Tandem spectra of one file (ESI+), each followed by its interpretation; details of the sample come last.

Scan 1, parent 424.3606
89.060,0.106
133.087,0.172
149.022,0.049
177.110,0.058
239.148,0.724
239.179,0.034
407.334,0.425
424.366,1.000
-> Ion formula C22H50NO6+; adduct and structure open. Likely class: Organooxygen compounds. (p = 0.99). Retention 1.2 min.
Peak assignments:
239.148 = C10H23O6+ loss of C12H27N
407.334 = C22H47O6+ loss of NH3
424.366 = C22H50NO6+ (precursor)

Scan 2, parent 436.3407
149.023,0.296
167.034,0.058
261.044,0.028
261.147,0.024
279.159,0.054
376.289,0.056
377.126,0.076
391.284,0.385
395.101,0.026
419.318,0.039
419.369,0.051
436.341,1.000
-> Ion C26H46NO4+, likely [M+NH4]+ of C26H42O4; structure open. (p = 0.92). Retention 4.2 min.
Peak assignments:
149.023 = C8H5O3+
167.034 = C8H7O4+
279.159 = C16H23O4+ loss of C10H23N
391.284 = C24H39O4+ loss of C2H7N
419.318 = C26H43O4+ loss of NH3
436.341 = C26H46NO4+ (precursor)

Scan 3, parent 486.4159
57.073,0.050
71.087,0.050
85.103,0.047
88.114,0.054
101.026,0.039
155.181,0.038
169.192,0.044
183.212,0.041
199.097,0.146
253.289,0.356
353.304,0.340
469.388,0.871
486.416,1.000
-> Ion formula C28H56NO5+; adduct and structure open. (p = 0.98). Retention 5.8 min.
Peak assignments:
183.212 = C13H27+
199.097 = C10H15O4+
253.289 = C18H37+
353.304 = C22H41O3+ loss of C6H15NO2
469.388 = C28H53O5+ loss of NH3
486.416 = C28H56NO5+ (precursor)

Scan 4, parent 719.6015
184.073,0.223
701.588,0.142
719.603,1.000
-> Lipid: SM 35:0;O2 (C40H83N2O6P, [M+H]+). Only the total of carbons and double bonds is known. Retention 6.3 min.
Peak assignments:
184.073 = C5H15NO4P+
719.603 = C40H84N2O6P+ (precursor)

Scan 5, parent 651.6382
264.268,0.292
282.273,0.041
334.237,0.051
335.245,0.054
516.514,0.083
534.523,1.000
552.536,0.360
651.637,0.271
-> Lipid Cer 41:2;O2 (C41H79NO3, [M+NH4]+); chains and positions are not fixed. (p = 0.91). Retention 7.2 min.
Peak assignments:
264.268 = C18H34N+
534.523 = C35H68NO2+ loss of C6H15NO
552.536 = C35H70NO3+ loss of C6H13N
651.637 = C41H83N2O3+ (precursor)

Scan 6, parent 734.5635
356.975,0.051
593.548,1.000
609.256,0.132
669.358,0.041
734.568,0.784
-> Ion formula C40H81NO8P+; adduct and structure open. Likely class: Glycerophospholipids. (p = 0.98). Retention 7.5 min.
Peak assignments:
593.548 = C38H73O4+ loss of C2H8NO4P
734.568 = C40H81NO8P+ (precursor)

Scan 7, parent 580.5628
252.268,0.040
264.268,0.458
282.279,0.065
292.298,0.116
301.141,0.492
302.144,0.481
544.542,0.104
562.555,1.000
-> ceramide; Cer 18:1;O2/19:0; C37H73NO3; [M+H]+. Retention 7.7 min.
Peak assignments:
252.268 = C17H34N+
264.268 = C18H34N+
282.279 = C18H36NO+
292.298 = C20H38N+
544.542 = C37H70NO+ loss of 2 H2O
562.555 = C37H72NO2+ loss of H2O

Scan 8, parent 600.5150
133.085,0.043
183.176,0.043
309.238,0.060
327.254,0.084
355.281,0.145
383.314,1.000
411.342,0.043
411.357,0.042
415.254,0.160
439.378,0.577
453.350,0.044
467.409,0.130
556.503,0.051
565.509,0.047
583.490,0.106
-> Ion formula probably C35H70NO6+. Retention 7.8 min.
Peak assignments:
327.254 = C19H35O4+
355.281 = C21H39O4+
383.314 = C23H43O4+
439.378 = C27H51O4+ loss of C8H19NO2
467.409 = C29H55O4+ loss of C6H15NO2
583.490 = C35H67O6+ loss of NH3

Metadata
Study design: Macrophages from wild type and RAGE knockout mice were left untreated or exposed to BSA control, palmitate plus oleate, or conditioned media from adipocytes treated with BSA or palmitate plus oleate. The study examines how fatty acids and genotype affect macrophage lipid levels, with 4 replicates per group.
Sample: run type: standard; material: lipid standards; method: QTOF positive mode
Study: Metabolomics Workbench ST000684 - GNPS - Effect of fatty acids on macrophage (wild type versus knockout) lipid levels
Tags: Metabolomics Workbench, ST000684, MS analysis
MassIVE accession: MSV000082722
